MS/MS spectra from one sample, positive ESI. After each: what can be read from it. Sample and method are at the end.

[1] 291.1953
strong (>30%): 233.1535 [C15H21O2+ (loss of C3H6O)] 99.0444 [C5H7O2+]
medium (5-30%): 109.0651 [C7H9O+] 137.0961 [C9H13O+] 135.0806 [C9H11O+] 173.1324 [C13H17+] 164.0830 71.0498 [C4H7O+] 121.1013 [C9H13+] 177.0910 [C11H13O2+]
Call: The ion is C18H27O3+. Confidence 1.00. RT = 445 s

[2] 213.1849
strong (>30%): 81.0704 [C6H9+] 109.1016 [C8H13+] 121.1013 95.0860 [C7H11+] 69.0705 [C5H9+] 71.0497 [C4H7O+] 107.0858 [C8H11+] 177.1640 [C13H21+ (loss of 2 H2O)] 93.0705 [C7H9+] 83.0861 [C6H11+]
Call: The ion is C13H25O2+. Confidence 1.00. RT = 428 s

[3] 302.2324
strong (>30%): 106.0866 [C4H12NO2+] 88.0762 [C4H10NO+]
medium (5-30%): 284.2220 [C16H30NO3+ (loss of H2O)] 241.1803 [C14H25O3+ (loss of C2H7NO)] 70.0658 [C4H8N+] 302.2319 [C16H32NO4+ precursor] 71.0497 [C4H7O+]
weak (<5%): 95.0862 [C7H11+]
Call: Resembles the [M+H]+ spectrum of Lauryl diethanolamide (CCCCCCCCCCCC(=O)N(CCO)CCO, m/z 288.2533); the precursor differs by +O -H2. (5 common, 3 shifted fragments) Formula C16H31NO4, [M+H]+. Suggests CH2 oxidized to a carbonyl. Treat the relationship as a lead only. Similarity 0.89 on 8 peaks. RT = 448 s

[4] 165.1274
strong (>30%): 95.0496 [C6H7O+ (loss of C5H10)] 165.1274 [C11H17O+ precursor]
medium (5-30%): 109.0651 [C7H9O+ (loss of C4H8)] 147.1170 [C11H15+ (loss of H2O)] 107.0858 [C8H11+ (loss of C3H6O)] 141.9794 81.0705 [C6H9+ (loss of C5H8O)] 95.0859 [C7H11+ (loss of C4H6O)] 119.0858 [C9H11+ (loss of C2H6O)] 105.0703 [C8H9+ (loss of C3H8O)]
Call: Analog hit: Cashmeran | CC1C(C)(C)C2=C(C(=O)CCC2)C1(C)C | [M+H]+ | delta -42.0470 | -C3H6. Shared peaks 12, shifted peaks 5. Likely C11H16O, observed as [M+H]+. The scaffold is a hypothesis. RT = 430 s

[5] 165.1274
strong (>30%): 137.0961 [C9H13O+ (loss of C2H4)] 165.1274 [C11H17O+ precursor] 109.1015 [C8H13+ (loss of C3H4O)] 95.0860 [C7H11+ (loss of C4H6O)] 95.0496 [C6H7O+ (loss of C5H10)]
medium (5-30%): 123.1167 [C9H15+ (loss of C2H2O)] 141.9796 81.0705 [C6H9+ (loss of C5H8O)] 119.0859 [C9H11+ (loss of C2H6O)] 67.0547 [C5H7+ (loss of C6H10O)]
Call: The ion is C11H17O+. Confidence 1.00. RT = 462 s

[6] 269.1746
strong (>30%): 165.1275 [C11H17O+] 269.1745 [C15H25O4+ precursor] 105.0552 [C4H9O3+]
medium (5-30%): 61.0291 [C2H5O2+] 135.1169 [C10H15+] 107.0856 [C8H11+] 95.0496 [C6H7O+] 87.0448 [C4H7O2+] 81.0702 [C6H9+] 191.1428 [C13H19O+ (loss of C2H6O3)]
Call: The ion is C15H25O4+. Confidence 1.00. RT = 432 s

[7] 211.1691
strong (>30%): 137.0961 [C9H13O+ (loss of C4H10O)] 109.1015 [C8H13+] 175.1481 [C13H19+ (loss of 2 H2O)] 135.1169 [C10H15+ (loss of C3H8O2)] 123.0806 [C8H11O+ (loss of C5H12O)] 95.0860 [C7H11+] 133.1013 [C10H13+ (loss of C3H10O2)] 111.0807 [C7H11O+] 119.0857 193.1587 [C13H21O+ (loss of H2O)]
Call: The ion is C13H23O2+. Confidence 1.00. RT = 466 s

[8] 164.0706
strong (>30%): 164.0705 [C9H10NO2+ precursor]
medium (5-30%): 81.0705 [C6H9+ (loss of C3HNO2)] 136.0755 [C8H10NO+ (loss of CO)] 108.0810 [C7H10N+ (loss of C2O2)] 140.9818 91.0546 [C7H7+ (loss of C2H3NO2)] 93.0576 [C6H7N+•] 81.9453 72.9377 109.0649 [C7H9O+ (loss of C2HNO)]
Call: The ion is C9H10NO2+. Confidence 0.99. RT = 434 s

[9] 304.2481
strong (>30%): 106.0866 [C4H12NO2+] 88.0762 [C4H10NO+]
medium (5-30%): 286.2369 225.1857 70.0658 [C4H8N+]
Call: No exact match. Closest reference: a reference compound, O=C(CCCCCCCCCO)N(CCO)CCO ([M+H]+ 276.2169), shifted by +28.0313 (+C2H4). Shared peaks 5, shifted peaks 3. So [M+H]+ of C16H33NO4. Likely change: C2H4 more (chain two carbons longer, or two methyls). Treat the relationship as a lead only. RT = 438 s

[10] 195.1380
strong (>30%): 119.0859 [C9H11+ (loss of C3H8O2)] 195.1378 [C12H19O2+ precursor] 177.1275 [C12H17O+ (loss of H2O)] 137.0962 [C9H13O+ (loss of C3H6O)] 135.1168 [C10H15+ (loss of C2H4O2)] 93.0704 [C7H9+]
medium (5-30%): 159.1169 [C12H15+ (loss of 2 H2O)] 107.0857 [C8H11+ (loss of C4H8O2)] 95.0495 [C6H7O+] 67.0548 [C5H7+]
Call: The ion is C12H19O2+. Confidence 1.00. RT = 440 s

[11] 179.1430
strong (>30%): 179.1430 [C12H19O+ precursor] 123.0807 [C8H11O+ (loss of C4H8)]
medium (5-30%): 95.0859 [C7H11+ (loss of C5H8O)] 81.0704 [C6H9+ (loss of C6H10O)] 109.1016 [C8H13+ (loss of C4H6O)] 119.0856 [C9H11+ (loss of C3H8O)] 137.0963 [C9H13O+ (loss of C3H6)] 93.0705 [C7H9+ (loss of C5H10O)] 109.0650 [C7H9O+ (loss of C5H10)] 67.0548 [C5H7+]
Call: The ion is C12H19O+. Confidence 1.00. RT = 468 s

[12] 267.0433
strong (>30%): 164.0164 [C8H6NOS+]
medium (5-30%): 221.0378 [C10H9N2O2S+ (loss of CH2O2)] 210.0218 [C9H8NO3S+ (loss of C2H3NO)] 267.0429 [C11H11N2O4S+ precursor] 166.0319 [C8H8NOS+]
weak (<5%): 109.1018
Call: C11H11N2O4S+; most likely C11H10N2O4S as [M+H]+. No structure assigned. Confidence 0.97. RT = 445 s

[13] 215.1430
strong (>30%): 215.1443 [C15H19O+ precursor] 173.0962 [C12H13O+ (loss of C3H6)] 145.1013 [C11H13+ (loss of C4H6O)] 187.1485 [C14H19+ (loss of CO)]
medium (5-30%): 159.0803 [C11H11O+ (loss of C4H8)] 159.1169 [C12H15+ (loss of C3H4O)] 131.0856 [C10H11+ (loss of C5H8O)] 83.0495 [C5H7O+] 197.1322 [C15H17+ (loss of H2O)] 157.1007 [C12H13+ (loss of C3H6O)]
Call: The ion is C15H19O+. Confidence 1.00. RT = 451 s

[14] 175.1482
strong (>30%): 175.1481 [C13H19+ precursor] 133.1013 [C10H13+ (loss of C3H6)] 119.0858 [C9H11+ (loss of C4H8)]
medium (5-30%): 147.1168 [C11H15+ (loss of C2H4)] 105.0702 [C8H9+ (loss of C5H10)] 69.0705 [C5H9+] 81.0704 [C6H9+ (loss of C7H10)] 95.0861 [C7H11+ (loss of C6H8)] 55.0550 [C4H7+]
weak (<5%): 107.0856 [C8H11+ (loss of C5H8)]
Call: The ion is C13H19+. Confidence 1.00. RT = 460 s.
Chance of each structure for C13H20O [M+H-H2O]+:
  2,5,5-trimethyl-1,3,6,7-tetrahydronaphthalen-2-ol, CC1(O)CC=C2C(=CCCC2(C)C)C1: 12%
  CC1=CC2=CC(O)CC(C)(C)C2CC1 (in silico): 3%
  none of these: 85%

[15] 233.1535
strong (>30%): 233.1536 [C15H21O2+ precursor] 135.0806 [C9H11O+ (loss of C6H10O)] 164.0832 [C10H12O2+•] 109.0651 [C7H9O+] 215.1427 [C15H19O+ (loss of H2O)] 121.0650 [C8H9O+] 173.0963 [C12H13O+ (loss of C3H8O)] 161.0962 [C11H13O+ (loss of C4H8O)] 175.1120 [C12H15O+ (loss of C3H6O)] 149.0961 [C10H13O+ (loss of C5H8O)]
Call: The ion is C15H21O2+. Confidence 1.00. RT = 451 s

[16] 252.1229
strong (>30%): 234.1125 [C13H16NO3+ (loss of H2O)] 206.1177 [C12H16NO2+ (loss of CH2O2)]
medium (5-30%): 192.1019 [C11H14NO2+ (loss of C2H4O2)] 136.0759 [C8H10NO+] 104.1073 [C5H14NO+]
weak (<5%): 81.0705 [C6H9+]
Call: C13H18NO4+; most likely C13H17NO4 as [M+H]+. No structure assigned. Confidence 0.93. RT = 457 s

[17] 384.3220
strong (>30%): 267.2429 [C16H31N2O+] 74.0970 [C4H12N+] 126.0915 [C7H12NO+] 142.1591 [C9H20N+] 225.2326 [C14H29N2+] 84.0812 [C5H10N+] 384.3222 [C21H42N3O3+ precursor] 208.2058 [C14H26N+] 109.0651 [C7H9O+]
medium (5-30%): 226.1438 [C12H20NO3+]
Call: C21H42N3O3+; most likely C21H41N3O3 as [M+H]+. No structure assigned. Confidence 0.92. RT = 460 s

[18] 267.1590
strong (>30%): 109.1015 [C8H13+]
medium (5-30%): 217.9011 189.1270 [C13H17O+ (loss of C2H6O3)] 67.0548 [C5H7+] 95.0860 [C7H11+] 81.0704 [C6H9+] 161.1326 [C12H17+] 207.1374 249.1485 [C15H21O3+ (loss of H2O)] 69.0704 [C5H9+]
Call: The ion is C15H23O4+. Confidence 1.00. RT = 470 s

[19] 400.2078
strong (>30%): 74.0971 [C4H12N+] 87.0446 [C4H7O2+] 400.2099 [C18H30N3O7+ precursor] 354.2035 [C17H28N3O5+ (loss of CH2O2)]
medium (5-30%): 241.1184 [C11H17N2O4+] 109.0651 [C7H9O+] 155.0818 [C7H11N2O2+] 111.0917 [C6H11N2+] 226.1432 270.1811 [C13H24N3O3+]
Call: Best formula C18H29N3O7 as [M+H]+; not identified further. RT = 458 s

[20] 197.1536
strong (>30%): 179.1430 [C12H19O+ (loss of H2O)]
medium (5-30%): 123.0807 [C8H11O+ (loss of C4H10O)] 95.0859 [C7H11+] 109.1014 [C8H13+ (loss of C4H8O2)] 81.0703 [C6H9+] 109.0653 [C7H9O+ (loss of C5H12O)]
weak (<5%): 93.0704 [C7H9+] 67.0549 [C5H7+] 135.1168 [C10H15+ (loss of C2H6O2)]
Call: C12H21O2+; most likely C12H20O2 as [M+H]+. No structure assigned. Confidence 0.92. RT = 470 s

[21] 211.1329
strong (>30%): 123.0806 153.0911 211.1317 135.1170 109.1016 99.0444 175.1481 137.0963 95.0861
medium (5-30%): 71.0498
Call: No confident match or formula. RT = 477 s

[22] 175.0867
strong (>30%): 158.0839 [C10H10N2+•]
medium (5-30%): 157.0761 [C10H9N2+ (loss of H2O)] 130.0654 [C9H8N+ (loss of CH3NO)] 117.0577 119.0859 [C9H11+ (loss of CN2O)] 175.0887 [C10H11N2O+ precursor] 133.1015 105.0703 [C8H9+ (loss of C2H2N2O)]
Call: C10H11N2O+; most likely C10H10N2O as [M+H]+. No structure assigned. Confidence 0.91. RT = 439 s.
Chance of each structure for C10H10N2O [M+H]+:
  (NE)-N-[2-(1H-indol-3-yl)ethylidene]hydroxylamine, ON=CCc1c[nH]c2ccccc12: 45%
  none of these: 55%

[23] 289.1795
strong (>30%): 131.0856 [C10H11+]
medium (5-30%): 145.1010 [C11H13+] 289.1790 [C18H25O3+ precursor] 81.0705 [C6H9+] 95.0860 [C7H11+] 121.1013 [C9H13+] 109.1015 [C8H13+] 95.0495 [C6H7O+] 69.0704 [C5H9+] 105.0703 [C8H9+]
Call: The ion is C18H25O3+. Confidence 0.99. RT = 465 s

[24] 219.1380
strong (>30%): 149.0598 [C9H9O2+ (loss of C5H10)] 219.1377 [C14H19O2+ precursor]
medium (5-30%): 121.1013 [C9H13+ (loss of C5H6O2)] 163.0756 [C10H11O2+ (loss of C4H8)] 159.1163 [C12H15+ (loss of C2H4O2)] 203.1427 173.1324 [C13H17+ (loss of CH2O2)] 201.1278 [C14H17O+ (loss of H2O)] 119.0856 [C9H11+] 131.0854 [C10H11+ (loss of C4H8O2)]
Call: The ion is C14H19O2+. Confidence 1.00. RT = 473 s

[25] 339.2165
strong (>30%): 127.0392 [C6H7O3+] 99.0808 321.2065 [C19H29O4+ (loss of H2O)] 57.0342 [C3H5O+] 81.0704 [C6H9+] 69.0341 [C4H5O+] 95.0859 [C7H11+] 93.0704 [C7H9+] 107.0860 [C8H11+] 109.1016 [C8H13+]
Call: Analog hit: FA 18:3;O2 | [M+H-H2O]+ | delta +46.0055 | +CH2O2. (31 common, 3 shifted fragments) That gives C19H31O5+. The scaffold is a hypothesis. RT = 433 s

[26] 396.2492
strong (>30%): 265.1547 [C14H21N2O3+] 181.0973 [C9H13N2O2+] 249.1596 [C14H21N2O2+] 193.0974 [C10H13N2O2+]
medium (5-30%): 237.1603 [C13H21N2O2+] 195.1489 [C11H19N2O+] 167.1545 [C10H19N2+] 74.0969 [C4H12N+] 211.1075 [C10H15N2O3+] 277.1545 [C15H21N2O3+]
Call: Best ion formula, uncertain: C20H34N3O5+. Confidence 0.77. RT = 473 s

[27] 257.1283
strong (>30%): 229.1336 [C14H17N2O+ (loss of CO)] 257.1285 [C15H17N2O2+ precursor] 242.1049 [C14H14N2O2+•] 228.0891 [C13H12N2O2+•] 229.0972 [C13H13N2O2+ (loss of C2H4)] 212.1069 [C14H14NO+ (loss of CH3NO)]
medium (5-30%): 200.0940 [C12H12N2O+•] 241.0976 [C14H13N2O2+ (loss of CH4)] 201.1392 [C13H17N2+ (loss of C2O2)] 214.1076
Call: The ion is C15H17N2O2+. May be an in-source fragment. Confidence 1.00. RT = 434 s

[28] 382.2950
strong (>30%): 74.0970 [C4H12N+]
medium (5-30%): 57.0705 [C4H9+] 303.3408
weak (<5%): 65.9305
Call: The ion is C22H40NO4+. Confidence 0.99. RT = 448 s

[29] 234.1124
strong (>30%): 206.1175 [C12H16NO2+ (loss of CO)] 234.1122 [C13H16NO3+ precursor] 136.0755 [C8H10NO+ (loss of C5H6O2)]
medium (5-30%): 192.1022 [C11H14NO2+ (loss of C2H2O)] 216.8914 178.1225 [C11H16NO+ (loss of C2O2)]
weak (<5%): 164.1070 [C10H14NO+ (loss of C3H2O2)] 86.0968 [C5H12N+] 206.1399 71.0499 [C4H7O+]
Call: The ion is C13H16NO3+. Confidence 0.99. RT = 456 s

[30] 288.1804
strong (>30%): 86.0969 [C5H12N+] 69.0705 [C5H9+] 132.1020 [C6H14NO2+]
medium (5-30%): 97.0289 [C5H5O2+] 139.0756 [C8H11O2+] 83.0861 [C6H11+] 55.0185 [C3H3O+] 100.0396 [C4H6NO2+] 111.0808 [C7H11O+] 157.0859 [C8H13O3+]
Call: C14H26NO5+; most likely C14H25NO5 as [M+H]+. No structure assigned. Confidence 0.95. RT = 447 s

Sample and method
Sample origin: Nostoc punctiforme PCC 73102
Mass spectrometer: Q Exactive HF
Preparation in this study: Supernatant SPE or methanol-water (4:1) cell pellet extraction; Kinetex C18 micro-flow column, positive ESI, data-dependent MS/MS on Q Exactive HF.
Extract: solid-phase extraction of supernatant
Method: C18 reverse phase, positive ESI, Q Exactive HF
Material: culture supernatant (SPE)
Project: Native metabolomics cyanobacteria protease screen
